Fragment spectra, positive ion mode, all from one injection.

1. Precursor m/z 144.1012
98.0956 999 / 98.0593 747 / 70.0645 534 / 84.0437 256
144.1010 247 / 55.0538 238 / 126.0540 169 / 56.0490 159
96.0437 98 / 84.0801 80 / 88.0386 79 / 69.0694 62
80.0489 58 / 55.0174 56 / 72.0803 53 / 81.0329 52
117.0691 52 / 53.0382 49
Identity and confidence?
Ion formula C7H14NO2+; adduct and structure open. Confidence 0.99. Eluted at 2.1 min.
Peaks: m/z 144.1010 C7H14NO2+ (precursor); m/z 98.0956 C6H12N+ (CH2O2 lost); m/z 98.0593 C5H8NO+ (C2H6O lost); m/z 96.0437 C5H6NO+ (C2H8O lost); m/z 88.0386 C3H6NO2+ (C4H8 lost); m/z 84.0801 C5H10N+ (C2H4O2 lost); m/z 84.0437 C4H6NO+ (C3H8O lost); m/z 81.0329 C5H5O+ (C2H9NO lost); m/z 80.0489 C5H6N+ (C2H8O2 lost); m/z 72.0803 C4H10N+ (C3H4O2 lost); m/z 70.0645 C4H8N+ (C3H6O2 lost); m/z 69.0694 C5H9+ (C2H5NO2 lost); m/z 56.0490 C3H6N+ (C4H8O2 lost); m/z 55.0538 C4H7+ (C3H7NO2 lost); m/z 55.0174 C3H3O+ (C4H11NO lost); m/z 53.0382 C4H5+ (C3H9NO2 lost)

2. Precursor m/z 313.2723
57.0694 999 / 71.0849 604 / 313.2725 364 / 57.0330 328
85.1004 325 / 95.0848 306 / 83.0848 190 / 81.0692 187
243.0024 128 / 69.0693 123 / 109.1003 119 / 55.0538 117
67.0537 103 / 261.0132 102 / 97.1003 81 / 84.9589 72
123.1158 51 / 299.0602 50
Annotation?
Lipid MG 16:0 (C19H38O4, [M+H-H2O]+); chains and positions are not fixed. Confidence 0.91. Eluted at 2.2 min.
Peaks: m/z 313.2725 C19H37O3+ (precursor); m/z 123.1158 C9H15+; m/z 109.1003 C8H13+; m/z 97.1003 C7H13+; m/z 95.0848 C7H11+; m/z 85.1004 C6H13+; m/z 83.0848 C6H11+; m/z 81.0692 C6H9+; m/z 71.0849 C5H11+; m/z 69.0693 C5H9+; m/z 67.0537 C5H7+; m/z 57.0694 C4H9+; m/z 57.0330 C3H5O+; m/z 55.0538 C4H7+

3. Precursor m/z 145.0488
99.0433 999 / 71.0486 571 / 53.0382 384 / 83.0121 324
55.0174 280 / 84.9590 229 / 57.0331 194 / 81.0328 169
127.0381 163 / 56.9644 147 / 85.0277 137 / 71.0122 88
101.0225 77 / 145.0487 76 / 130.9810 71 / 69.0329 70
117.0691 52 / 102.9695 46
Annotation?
Ion formula C6H9O4+; adduct and structure open. Confidence 1.00. Eluted at 2.2 min.
Peaks: m/z 145.0487 C6H9O4+ (precursor); m/z 127.0381 C6H7O3+ (H2O lost); m/z 101.0225 C4H5O3+ (C2H4O lost); m/z 99.0433 C5H7O2+ (CH2O2 lost); m/z 85.0277 C4H5O2+ (C2H4O2 lost); m/z 83.0121 C4H3O2+ (C2H6O2 lost); m/z 81.0328 C5H5O+ (CH2O2 + H2O lost); m/z 71.0486 C4H7O+ (C2H2O3 lost); m/z 71.0122 C3H3O2+ (C3H6O2 lost); m/z 69.0329 C4H5O+ (C2H4O3 lost); m/z 57.0331 C3H5O+ (C3H4O3 lost); m/z 55.0174 C3H3O+ (C3H6O3 lost); m/z 53.0382 C4H5+ (C2H4O4 lost)

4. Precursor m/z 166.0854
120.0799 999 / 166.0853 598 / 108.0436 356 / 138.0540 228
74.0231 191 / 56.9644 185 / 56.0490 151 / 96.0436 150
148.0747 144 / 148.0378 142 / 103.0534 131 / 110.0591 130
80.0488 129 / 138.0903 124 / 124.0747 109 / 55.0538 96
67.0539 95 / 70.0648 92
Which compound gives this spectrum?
C9H12NO2+; most likely C9H11NO2 as [M+H]+. No structure assigned. Confidence 0.85. Eluted at 2.0 min.
Structure candidates, most likely first: Phenylalanine, NC(Cc1ccccc1)C(=O)O as [M+H]+, p=0.20; 2-amino-3-(4-hydroxycyclohexa-1,5-dien-1-yl)propanoic acid, NC(CC1=CCC(O)C=C1)C(=O)O as [M+H-H2O]+, p=0.03; other, p=0.77
Peaks: m/z 166.0853 C9H12NO2+ (precursor); m/z 148.0747 C9H10NO+ (H2O lost); m/z 138.0903 C8H12NO+ (CO lost); m/z 138.0540 C7H8NO2+ (C2H4 lost); m/z 124.0747 C7H10NO+ (C2H2O lost); m/z 120.0799 C8H10N+ (CH2O2 lost); m/z 110.0591 C6H8NO+ (C3H4O lost); m/z 108.0436 C6H6NO+ (C3H6O lost); m/z 103.0534 C8H7+ (CH5NO2 lost); m/z 96.0436 C5H6NO+ (C4H6O lost); m/z 80.0488 C5H6N+ (C4H6O2 lost); m/z 74.0231 C2H4NO2+ (C7H8 lost); m/z 70.0648 C4H8N+ (C5H4O2 lost); m/z 67.0539 C5H7+ (C4H5NO2 lost); m/z 56.0490 C3H6N+; m/z 55.0538 C4H7+

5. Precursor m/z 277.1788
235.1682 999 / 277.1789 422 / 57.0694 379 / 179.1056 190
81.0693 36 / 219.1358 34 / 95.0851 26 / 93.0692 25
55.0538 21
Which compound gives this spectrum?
Ion formula C17H25O3+; adduct and structure open. Confidence 0.99. Eluted at 2.1 min.
Peaks: m/z 277.1789 C17H25O3+ (precursor); m/z 235.1682 C15H23O2+ (C2H2O lost); m/z 179.1056 C11H15O2+ (C6H10O lost); m/z 57.0694 C4H9+

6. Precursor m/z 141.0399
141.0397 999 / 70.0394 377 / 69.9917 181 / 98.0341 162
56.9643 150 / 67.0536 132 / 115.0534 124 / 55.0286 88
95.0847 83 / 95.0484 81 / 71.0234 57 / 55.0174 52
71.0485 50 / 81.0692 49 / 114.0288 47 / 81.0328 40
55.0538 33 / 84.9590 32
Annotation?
Ion formula C4H5N4O2+; adduct and structure open. Possibly formed in the source. Confidence 0.98. Eluted at 2.2 min.
Peaks: m/z 141.0397 C4H5N4O2+ (precursor); m/z 114.0288 C3H4N3O2+ (HCN lost); m/z 98.0341 C3H4N3O+ (HNCO lost); m/z 71.0234 C2H3N2O+ (C2H2N2O lost); m/z 69.9917 C2NO2+ (C2H5N3 lost); m/z 55.0286 C2H3N2+ (C2H2N2O2 lost)

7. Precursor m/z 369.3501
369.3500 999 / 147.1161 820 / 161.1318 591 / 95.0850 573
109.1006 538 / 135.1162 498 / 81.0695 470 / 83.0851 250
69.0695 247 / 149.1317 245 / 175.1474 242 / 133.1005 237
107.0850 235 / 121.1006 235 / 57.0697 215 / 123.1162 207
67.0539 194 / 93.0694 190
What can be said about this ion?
Ion formula C27H45+; adduct and structure open. Confidence 1.00. Eluted at 2.2 min.
Peaks: m/z 369.3500 C27H45+ (precursor); m/z 175.1474 C13H19+; m/z 161.1318 C12H17+; m/z 149.1317 C11H17+; m/z 147.1161 C11H15+; m/z 135.1162 C10H15+; m/z 133.1005 C10H13+; m/z 123.1162 C9H15+; m/z 121.1006 C9H13+; m/z 109.1006 C8H13+; m/z 107.0850 C8H11+; m/z 95.0850 C7H11+; m/z 93.0694 C7H9+; m/z 83.0851 C6H11+; m/z 81.0695 C6H9+; m/z 69.0695 C5H9+; m/z 67.0539 C5H7+; m/z 57.0697 C4H9+

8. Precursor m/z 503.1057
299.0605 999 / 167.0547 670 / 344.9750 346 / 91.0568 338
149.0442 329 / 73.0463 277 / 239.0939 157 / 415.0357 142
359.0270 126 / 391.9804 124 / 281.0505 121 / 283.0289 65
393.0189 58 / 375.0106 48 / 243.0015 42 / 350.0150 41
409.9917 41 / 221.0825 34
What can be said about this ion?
No annotation. Eluted at 2.2 min.

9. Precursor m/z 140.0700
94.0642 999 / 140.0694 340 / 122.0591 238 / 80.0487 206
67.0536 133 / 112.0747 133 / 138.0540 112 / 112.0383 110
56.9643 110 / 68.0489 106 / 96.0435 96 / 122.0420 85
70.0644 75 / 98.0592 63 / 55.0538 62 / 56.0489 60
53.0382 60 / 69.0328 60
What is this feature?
Ion formula C7H10NO2+; adduct and structure open. Confidence 1.00. Eluted at 1.9 min.
Peaks: m/z 140.0694 C7H10NO2+ (precursor); m/z 122.0591 C7H8NO+ (H2O lost); m/z 112.0747 C6H10NO+ (CO lost); m/z 112.0383 C5H6NO2+ (C2H4 lost); m/z 98.0592 C5H8NO+ (C2H2O lost); m/z 96.0435 C5H6NO+ (C2H4O lost); m/z 94.0642 C6H8N+ (CH2O2 lost); m/z 80.0487 C5H6N+ (C2H4O2 lost); m/z 70.0644 C4H8N+ (C3H2O2 lost); m/z 69.0328 C4H5O+ (C3H5NO lost); m/z 68.0489 C4H6N+ (C3H4O2 lost); m/z 67.0536 C5H7+ (C2H3NO2 lost); m/z 56.0489 C3H6N+ (C4H4O2 lost); m/z 55.0538 C4H7+ (C3H3NO2 lost); m/z 53.0382 C4H5+ (C3H5NO2 lost)

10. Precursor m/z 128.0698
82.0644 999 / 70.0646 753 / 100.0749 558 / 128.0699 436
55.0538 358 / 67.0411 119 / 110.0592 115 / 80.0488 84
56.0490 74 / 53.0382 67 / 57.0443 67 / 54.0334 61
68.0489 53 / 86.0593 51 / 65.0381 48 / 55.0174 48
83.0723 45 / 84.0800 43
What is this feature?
Ion formula C6H10NO2+; adduct and structure open. Confidence 0.99. Eluted at 2.2 min.
Peaks: m/z 128.0699 C6H10NO2+ (precursor); m/z 110.0592 C6H8NO+ (H2O lost); m/z 100.0749 C5H10NO+ (CO lost); m/z 86.0593 C4H8NO+ (C2H2O lost); m/z 84.0800 C5H10N+ (CO2 lost); m/z 82.0644 C5H8N+ (CH2O2 lost); m/z 80.0488 C5H6N+ (CH4O2 lost); m/z 70.0646 C4H8N+ (C2H2O2 lost); m/z 68.0489 C4H6N+ (C2H4O2 lost); m/z 65.0381 C5H5+ (CH5NO2 lost); m/z 56.0490 C3H6N+ (C3H4O2 lost); m/z 55.0538 C4H7+ (C2H3NO2 lost); m/z 55.0174 C3H3O+ (C3H7NO lost); m/z 54.0334 C3H4N+ (C3H6O2 lost); m/z 53.0382 C4H5+ (C2H5NO2 lost)

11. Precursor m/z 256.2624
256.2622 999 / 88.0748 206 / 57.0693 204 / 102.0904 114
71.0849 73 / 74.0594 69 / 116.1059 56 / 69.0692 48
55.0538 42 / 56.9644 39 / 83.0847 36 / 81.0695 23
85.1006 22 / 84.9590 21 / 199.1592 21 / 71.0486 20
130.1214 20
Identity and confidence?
Neutral formula C16H33NO ([M+H]+); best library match Palmitamide, SMILES CCCCCCCCCCCCCCCC(N)=O. Lipid shorthand: FA 16:0 amide. Chain isomers are possible. Eluted at 2.0 min.
Peaks: m/z 256.2622 C16H34NO+ (precursor); m/z 130.1214 C7H16NO+; m/z 116.1059 C6H14NO+; m/z 102.0904 C5H12NO+; m/z 88.0748 C4H10NO+; m/z 85.1006 C6H13+; m/z 83.0847 C6H11+; m/z 81.0695 C6H9+; m/z 74.0594 C3H8NO+; m/z 71.0849 C5H11+; m/z 71.0486 C4H7O+; m/z 69.0692 C5H9+; m/z 57.0693 C4H9+; m/z 55.0538 C4H7+

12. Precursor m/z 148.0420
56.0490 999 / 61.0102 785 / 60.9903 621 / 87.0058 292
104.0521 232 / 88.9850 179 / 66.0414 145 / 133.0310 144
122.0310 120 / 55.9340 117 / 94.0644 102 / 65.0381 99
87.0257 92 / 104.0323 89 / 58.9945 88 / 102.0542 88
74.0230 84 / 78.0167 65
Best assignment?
Ion formula C5H10NO2S+; adduct and structure open. Confidence 0.91. Eluted at 2.0 min.
Structure candidates for C5H11NO3S [M+H-H2O]+, most likely first: Methionine sulfoxide, C[S+]([O-])CCC(N)C(=O)O, p=0.11; [(1S)-1-carboxy-3-methylsulfanylpropyl]-oxidoazanium, CSCCC([NH2+][O-])C(=O)O, p=0.06; 2-amino-4-methylsulfanylbutaneperoxoic acid, CSCCC(N)C(=O)OO, p=0.06; other, p=0.77
Peaks: m/z 104.0521 C4H10NS+ (CO2 lost); m/z 102.0542 C4H8NO2+ (CH2S lost); m/z 87.0257 C4H7S+ (CH3NO2 lost); m/z 74.0230 C2H4NO2+ (C3H6S lost); m/z 65.0381 C5H5+ (H5NO2S lost); m/z 61.0102 C2H5S+ (C3H5NO2 lost); m/z 58.9945 C2H3S+ (C3H7NO2 lost); m/z 56.0490 C3H6N+ (C2H4O2S lost)

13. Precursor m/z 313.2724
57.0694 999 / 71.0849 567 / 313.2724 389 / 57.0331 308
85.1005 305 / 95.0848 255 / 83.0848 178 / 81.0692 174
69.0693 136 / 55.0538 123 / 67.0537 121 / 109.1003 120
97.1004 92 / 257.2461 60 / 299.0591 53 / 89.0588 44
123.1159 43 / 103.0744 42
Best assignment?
Lipid MG 16:0 (C19H38O4, [M+H-H2O]+); chains and positions are not fixed. Confidence 0.92. Eluted at 1.9 min.
Peaks: m/z 313.2724 C19H37O3+ (precursor); m/z 257.2461 C16H33O2+ (C3H4O lost); m/z 123.1159 C9H15+; m/z 109.1003 C8H13+; m/z 103.0744 C5H11O2+; m/z 97.1004 C7H13+; m/z 95.0848 C7H11+; m/z 85.1005 C6H13+; m/z 83.0848 C6H11+; m/z 81.0692 C6H9+; m/z 71.0849 C5H11+; m/z 69.0693 C5H9+; m/z 67.0537 C5H7+; m/z 57.0694 C4H9+; m/z 57.0331 C3H5O+; m/z 55.0538 C4H7+

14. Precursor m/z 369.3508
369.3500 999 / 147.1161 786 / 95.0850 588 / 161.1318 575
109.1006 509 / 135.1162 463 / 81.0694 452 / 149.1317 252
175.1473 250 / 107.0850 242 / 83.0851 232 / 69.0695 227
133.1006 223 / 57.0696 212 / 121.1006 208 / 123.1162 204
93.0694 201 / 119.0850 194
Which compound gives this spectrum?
Ion formula C27H45+; adduct and structure open. Confidence 1.00. Eluted at 2.0 min.
Peaks: m/z 369.3500 C27H45+ (precursor); m/z 175.1473 C13H19+; m/z 161.1318 C12H17+; m/z 149.1317 C11H17+; m/z 147.1161 C11H15+; m/z 135.1162 C10H15+; m/z 133.1006 C10H13+; m/z 123.1162 C9H15+; m/z 121.1006 C9H13+; m/z 119.0850 C9H11+; m/z 109.1006 C8H13+; m/z 107.0850 C8H11+; m/z 95.0850 C7H11+; m/z 93.0694 C7H9+; m/z 83.0851 C6H11+; m/z 81.0694 C6H9+; m/z 69.0695 C5H9+; m/z 57.0696 C4H9+

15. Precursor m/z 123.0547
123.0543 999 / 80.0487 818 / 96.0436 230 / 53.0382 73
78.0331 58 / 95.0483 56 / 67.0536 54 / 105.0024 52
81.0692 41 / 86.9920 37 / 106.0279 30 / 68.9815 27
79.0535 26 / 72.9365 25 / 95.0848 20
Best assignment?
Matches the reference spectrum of Nicotinamide. Formula C6H6N2O, ion [M+H]+, structure NC(=O)c1cccnc1. The isomer Isonicotinamide (NC(=O)c1ccncc1) fits about as well. Eluted at 2.0 min.
Peaks: m/z 123.0543 C6H7N2O+ (precursor); m/z 106.0279 C6H4NO+ (NH3 lost); m/z 96.0436 C5H6NO+ (HCN lost); m/z 80.0487 C5H6N+ (HNCO lost); m/z 78.0331 C5H4N+ (CH3NO lost); m/z 53.0382 C4H5+ (C2H2N2O lost)

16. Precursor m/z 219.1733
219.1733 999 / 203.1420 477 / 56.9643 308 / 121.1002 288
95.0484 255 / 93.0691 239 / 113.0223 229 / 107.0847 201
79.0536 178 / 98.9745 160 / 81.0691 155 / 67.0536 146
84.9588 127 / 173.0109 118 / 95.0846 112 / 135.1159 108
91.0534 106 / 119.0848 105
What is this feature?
Ion formula C15H23O+; adduct and structure open. Confidence 1.00. Eluted at 2.1 min.
Structure candidates for C15H24O2 [M+H-H2O]+, most likely first: 3,5-Di-tert-butyl-4-hydroxybenzyl alcohol, CC(C)(C)c1cc(CO)cc(C(C)(C)C)c1O, p=0.28; other, p=0.72
Peaks: m/z 219.1733 C15H23O+ (precursor); m/z 203.1420 C14H19O+ (CH4 lost); m/z 135.1159 C10H15+ (C5H8O lost); m/z 121.1002 C9H13+ (C6H10O lost); m/z 119.0848 C9H11+; m/z 107.0847 C8H11+; m/z 95.0846 C7H11+; m/z 95.0484 C6H7O+; m/z 93.0691 C7H9+; m/z 91.0534 C7H7+; m/z 81.0691 C6H9+; m/z 79.0536 C6H7+; m/z 67.0536 C5H7+

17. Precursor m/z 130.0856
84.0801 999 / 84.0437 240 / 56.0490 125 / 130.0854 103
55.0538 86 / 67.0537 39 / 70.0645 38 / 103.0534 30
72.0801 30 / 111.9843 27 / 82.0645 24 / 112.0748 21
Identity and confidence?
Ion formula C6H12NO2+; adduct and structure open. Confidence 1.00. Eluted at 2.1 min.
Peaks: m/z 130.0854 C6H12NO2+ (precursor); m/z 84.0801 C5H10N+ (CH2O2 lost); m/z 84.0437 C4H6NO+ (C2H6O lost); m/z 56.0490 C3H6N+ (C3H6O2 lost); m/z 55.0538 C4H7+ (C2H5NO2 lost)

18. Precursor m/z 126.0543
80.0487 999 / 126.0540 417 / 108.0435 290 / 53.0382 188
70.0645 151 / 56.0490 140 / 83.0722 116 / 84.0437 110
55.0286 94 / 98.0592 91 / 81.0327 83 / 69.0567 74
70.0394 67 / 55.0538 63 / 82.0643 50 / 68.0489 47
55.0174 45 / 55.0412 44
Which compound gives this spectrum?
Ion formula C6H8NO2+; adduct and structure open. Confidence 1.00. Eluted at 2.1 min.
Peaks: m/z 126.0540 C6H8NO2+ (precursor); m/z 108.0435 C6H6NO+ (H2O lost); m/z 98.0592 C5H8NO+ (CO lost); m/z 84.0437 C4H6NO+ (C2H2O lost); m/z 82.0643 C5H8N+ (CO2 lost); m/z 81.0327 C5H5O+ (CH3NO lost); m/z 80.0487 C5H6N+ (CH2O2 lost); m/z 70.0645 C4H8N+ (C2O2 lost); m/z 68.0489 C4H6N+ (C2H2O2 lost); m/z 56.0490 C3H6N+ (C3H2O2 lost); m/z 55.0538 C4H7+ (C2HNO2 lost); m/z 55.0174 C3H3O+ (C3H5NO lost); m/z 53.0382 C4H5+ (C2H3NO2 lost)

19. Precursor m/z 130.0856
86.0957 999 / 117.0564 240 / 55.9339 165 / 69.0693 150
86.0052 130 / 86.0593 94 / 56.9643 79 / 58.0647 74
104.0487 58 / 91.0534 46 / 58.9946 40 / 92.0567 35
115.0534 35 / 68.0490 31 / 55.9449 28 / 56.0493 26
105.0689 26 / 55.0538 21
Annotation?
Ion formula C6H12NO2+; adduct and structure open. Possibly formed in the source. Confidence 0.97. Eluted at 1.9 min.
Peaks: m/z 86.0957 C5H12N+ (CO2 lost); m/z 86.0593 C4H8NO+ (C2H4O lost); m/z 69.0693 C5H9+ (CH3NO2 lost); m/z 58.0647 C3H8N+ (C3H4O2 lost)

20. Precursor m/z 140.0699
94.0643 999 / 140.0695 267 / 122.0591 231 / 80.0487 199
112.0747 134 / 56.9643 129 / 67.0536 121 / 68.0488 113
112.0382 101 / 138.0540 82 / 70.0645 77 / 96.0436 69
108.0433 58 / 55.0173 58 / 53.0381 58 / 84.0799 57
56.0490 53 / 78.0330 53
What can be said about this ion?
Ion formula C7H10NO2+; adduct and structure open. Confidence 1.00. Eluted at 2.1 min.
Structure candidates, most likely first: deferiprone, Cc1c(O)c(=O)ccn1C as [M+H]+, p=0.07; 5-(hydroxymethyl)-1-methylpyrrole-2-carbaldehyde, Cn1c(C=O)ccc1CO as [M+H]+, p=0.06; 1,4-dimethylpyridin-1-ium-2,3-diol, Cc1cc[n+](C)c(O)c1O as [M+H]+, p=0.03; other, p=0.84
Peaks: m/z 140.0695 C7H10NO2+ (precursor); m/z 122.0591 C7H8NO+ (H2O lost); m/z 112.0747 C6H10NO+ (CO lost); m/z 112.0382 C5H6NO2+ (C2H4 lost); m/z 108.0433 C6H6NO+ (CH4O lost); m/z 96.0436 C5H6NO+ (C2H4O lost); m/z 94.0643 C6H8N+ (CH2O2 lost); m/z 84.0799 C5H10N+ (C2O2 lost); m/z 80.0487 C5H6N+ (C2H4O2 lost); m/z 78.0330 C5H4N+ (C2H6O2 lost); m/z 70.0645 C4H8N+ (C3H2O2 lost); m/z 68.0488 C4H6N+ (C3H4O2 lost); m/z 67.0536 C5H7+ (C2H3NO2 lost); m/z 56.0490 C3H6N+ (C4H4O2 lost); m/z 55.0173 C3H3O+ (C4H7NO lost); m/z 53.0381 C4H5+ (C3H5NO2 lost)

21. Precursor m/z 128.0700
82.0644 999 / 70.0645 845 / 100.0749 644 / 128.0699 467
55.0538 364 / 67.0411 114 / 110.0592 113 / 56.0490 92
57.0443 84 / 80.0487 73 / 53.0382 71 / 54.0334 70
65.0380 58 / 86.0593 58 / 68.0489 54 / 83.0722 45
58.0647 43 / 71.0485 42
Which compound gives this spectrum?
Ion formula C6H10NO2+; adduct and structure open. Confidence 0.99. Eluted at 2.0 min.
Peaks: m/z 128.0699 C6H10NO2+ (precursor); m/z 110.0592 C6H8NO+ (H2O lost); m/z 100.0749 C5H10NO+ (CO lost); m/z 86.0593 C4H8NO+ (C2H2O lost); m/z 82.0644 C5H8N+ (CH2O2 lost); m/z 80.0487 C5H6N+ (CH4O2 lost); m/z 71.0485 C4H7O+ (C2H3NO lost); m/z 70.0645 C4H8N+ (C2H2O2 lost); m/z 68.0489 C4H6N+ (C2H4O2 lost); m/z 65.0380 C5H5+ (CH5NO2 lost); m/z 58.0647 C3H8N+ (C3H2O2 lost); m/z 56.0490 C3H6N+ (C3H4O2 lost); m/z 55.0538 C4H7+ (C2H3NO2 lost); m/z 54.0334 C3H4N+ (C3H6O2 lost); m/z 53.0382 C4H5+ (C2H5NO2 lost)

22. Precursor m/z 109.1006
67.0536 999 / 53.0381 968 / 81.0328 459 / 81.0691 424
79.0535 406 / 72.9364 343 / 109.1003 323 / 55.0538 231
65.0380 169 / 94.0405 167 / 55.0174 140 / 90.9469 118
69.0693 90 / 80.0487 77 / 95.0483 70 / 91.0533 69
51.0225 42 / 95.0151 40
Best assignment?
Ion formula C8H13+; adduct and structure open. Possibly formed in the source. Confidence 1.00. Eluted at 2.0 min.
Peaks: m/z 109.1003 C8H13+ (precursor); m/z 81.0691 C6H9+ (C2H4 lost); m/z 79.0535 C6H7+ (C2H6 lost); m/z 69.0693 C5H9+ (C3H4 lost); m/z 67.0536 C5H7+ (C3H6 lost); m/z 65.0380 C5H5+ (C3H8 lost); m/z 55.0538 C4H7+ (C4H6 lost); m/z 53.0381 C4H5+ (C4H8 lost); m/z 51.0225 C4H3+ (C4H10 lost)

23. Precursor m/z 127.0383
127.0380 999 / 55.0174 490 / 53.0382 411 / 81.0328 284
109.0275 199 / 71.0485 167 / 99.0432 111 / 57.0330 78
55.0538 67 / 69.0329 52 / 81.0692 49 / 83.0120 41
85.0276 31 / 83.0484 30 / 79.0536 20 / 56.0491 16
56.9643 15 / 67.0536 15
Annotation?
Ion formula C6H7O3+; adduct and structure open. Confidence 0.99. Eluted at 2.0 min.
Peaks: m/z 127.0380 C6H7O3+ (precursor); m/z 109.0275 C6H5O2+ (H2O lost); m/z 99.0432 C5H7O2+ (CO lost); m/z 85.0276 C4H5O2+ (C2H2O lost); m/z 83.0484 C5H7O+ (CO2 lost); m/z 83.0120 C4H3O2+ (C2H4O lost); m/z 81.0328 C5H5O+ (CH2O2 lost); m/z 71.0485 C4H7O+ (C2O2 lost); m/z 69.0329 C4H5O+ (C2H2O2 lost); m/z 57.0330 C3H5O+ (C3H2O2 lost); m/z 55.0538 C4H7+ (C2O3 lost); m/z 55.0174 C3H3O+ (C3H4O2 lost); m/z 53.0382 C4H5+ (C2H2O3 lost)

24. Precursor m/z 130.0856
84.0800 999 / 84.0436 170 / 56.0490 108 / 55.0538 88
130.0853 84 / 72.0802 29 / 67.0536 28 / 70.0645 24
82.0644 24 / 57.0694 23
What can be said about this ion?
Ion formula C6H12NO2+; adduct and structure open. Possibly formed in the source. Confidence 1.00. Eluted at 1.9 min.
Peaks: m/z 130.0853 C6H12NO2+ (precursor); m/z 84.0800 C5H10N+ (CH2O2 lost); m/z 84.0436 C4H6NO+ (C2H6O lost); m/z 56.0490 C3H6N+ (C3H6O2 lost); m/z 55.0538 C4H7+ (C2H5NO2 lost)

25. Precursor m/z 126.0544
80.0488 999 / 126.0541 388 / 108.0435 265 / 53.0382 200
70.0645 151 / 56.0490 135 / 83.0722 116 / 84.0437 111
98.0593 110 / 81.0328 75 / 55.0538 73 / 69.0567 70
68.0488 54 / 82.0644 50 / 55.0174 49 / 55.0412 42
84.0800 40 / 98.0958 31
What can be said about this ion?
C6H8NO2+; most likely C6H7NO2 as [M+H]+. No structure assigned. Confidence 0.76. Eluted at 1.9 min.
Structure candidates for C6H7NO2 [M+H]+, most likely first: 4-Aminocatechol, Nc1ccc(O)c(O)c1, p=0.11; 4-iminocyclohexa-1,5-diene-1,3-diol, N=C1C=CC(O)=CC1O, p=0.04; 3-aminobenzene-1,2-diol, Nc1cccc(O)c1O, p=0.03; other, p=0.82
Peaks: m/z 126.0541 C6H8NO2+ (precursor); m/z 108.0435 C6H6NO+ (H2O lost); m/z 98.0593 C5H8NO+ (CO lost); m/z 84.0437 C4H6NO+ (C2H2O lost); m/z 82.0644 C5H8N+ (CO2 lost); m/z 81.0328 C5H5O+ (CH3NO lost); m/z 80.0488 C5H6N+ (CH2O2 lost); m/z 70.0645 C4H8N+ (C2O2 lost); m/z 68.0488 C4H6N+ (C2H2O2 lost); m/z 56.0490 C3H6N+ (C3H2O2 lost); m/z 55.0538 C4H7+ (C2HNO2 lost); m/z 55.0174 C3H3O+ (C3H5NO lost); m/z 53.0382 C4H5+ (C2H3NO2 lost)

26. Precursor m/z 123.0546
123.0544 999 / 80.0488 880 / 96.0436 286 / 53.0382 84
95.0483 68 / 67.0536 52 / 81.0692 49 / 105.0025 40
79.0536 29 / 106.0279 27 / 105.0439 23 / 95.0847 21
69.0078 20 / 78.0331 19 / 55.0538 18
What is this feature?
Nicotinamide, C6H6N2O, [M+H]+, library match (level 2). SMILES NC(=O)c1cccnc1 The spectrum does not separate it from Isonicotinamide (NC(=O)c1ccncc1). Eluted at 2.2 min.
Peaks: m/z 123.0544 C6H7N2O+ (precursor); m/z 106.0279 C6H4NO+ (NH3 lost); m/z 105.0439 C6H5N2+ (H2O lost); m/z 96.0436 C5H6NO+ (HCN lost); m/z 80.0488 C5H6N+ (HNCO lost); m/z 78.0331 C5H4N+ (CH3NO lost); m/z 53.0382 C4H5+ (C2H2N2O lost)

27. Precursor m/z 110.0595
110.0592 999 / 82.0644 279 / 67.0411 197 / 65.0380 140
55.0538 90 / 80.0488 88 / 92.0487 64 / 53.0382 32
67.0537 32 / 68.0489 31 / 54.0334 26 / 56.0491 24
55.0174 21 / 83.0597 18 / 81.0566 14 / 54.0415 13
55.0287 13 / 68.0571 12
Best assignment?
Ion formula C6H8NO+; adduct and structure open. Possibly formed in the source. Confidence 1.00. Eluted at 2.2 min.
Peaks: m/z 110.0592 C6H8NO+ (precursor); m/z 92.0487 C6H6N+ (H2O lost); m/z 82.0644 C5H8N+ (CO lost); m/z 80.0488 C5H6N+ (CH2O lost); m/z 68.0489 C4H6N+ (C2H2O lost); m/z 67.0537 C5H7+ (HNCO lost); m/z 65.0380 C5H5+ (CH3NO lost); m/z 56.0491 C3H6N+ (C3H2O lost); m/z 55.0538 C4H7+ (C2HNO lost); m/z 55.0174 C3H3O+ (C3H5N lost); m/z 54.0334 C3H4N+ (C3H4O lost); m/z 53.0382 C4H5+ (C2H3NO lost)

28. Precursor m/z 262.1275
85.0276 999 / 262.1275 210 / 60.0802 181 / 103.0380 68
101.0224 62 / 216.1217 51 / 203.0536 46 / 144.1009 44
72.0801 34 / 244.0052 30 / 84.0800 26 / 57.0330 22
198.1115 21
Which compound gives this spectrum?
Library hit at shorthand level: CAR 4:1;O2 | C11H19NO6 | [M+H]+. The places of the oxygens and of any double bond are not determined. Eluted at 2.1 min.
Peaks: m/z 262.1275 C11H20NO6+ (precursor); m/z 203.0536 C8H11O6+ (C3H9N lost); m/z 144.1009 C7H14NO2+; m/z 103.0380 C4H7O3+; m/z 101.0224 C4H5O3+; m/z 85.0276 C4H5O2+; m/z 60.0802 C3H10N+; m/z 57.0330 C3H5O+

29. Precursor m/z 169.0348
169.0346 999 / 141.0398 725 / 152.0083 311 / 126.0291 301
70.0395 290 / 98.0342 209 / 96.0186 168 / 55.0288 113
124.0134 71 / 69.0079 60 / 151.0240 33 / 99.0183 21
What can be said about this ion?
Level 2: Uric acid | C5H4N4O3 | [M+H]+ | O=c1[nH]c(=O)c2[nH]c(=O)[nH]c2[nH]1. Eluted at 2.1 min.
Peaks: m/z 169.0346 C5H5N4O3+ (precursor); m/z 151.0240 C5H3N4O2+ (H2O lost); m/z 141.0398 C4H5N4O2+ (CO lost); m/z 126.0291 C4H4N3O2+ (HNCO lost); m/z 124.0134 C4H2N3O2+ (CH3NO lost); m/z 99.0183 C3H3N2O2+ (C2H2N2O lost); m/z 98.0342 C3H4N3O+ (C2HNO2 lost); m/z 96.0186 C3H2N3O+ (C2H3NO2 lost); m/z 69.0079 C2HN2O+; m/z 55.0288 C2H3N2+

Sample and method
Source: Homo sapiens
Mass spectrometer: Orbitrap Fusion Lumos
Preparation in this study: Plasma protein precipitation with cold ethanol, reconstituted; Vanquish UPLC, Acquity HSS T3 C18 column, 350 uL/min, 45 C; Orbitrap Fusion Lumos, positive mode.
Method: C18 HSS T3, positive mode
Extract: cold ethanol protein precipitation
Group: suite 2 material A
Material: plasma (NIST RM 8231 suite)
Dataset: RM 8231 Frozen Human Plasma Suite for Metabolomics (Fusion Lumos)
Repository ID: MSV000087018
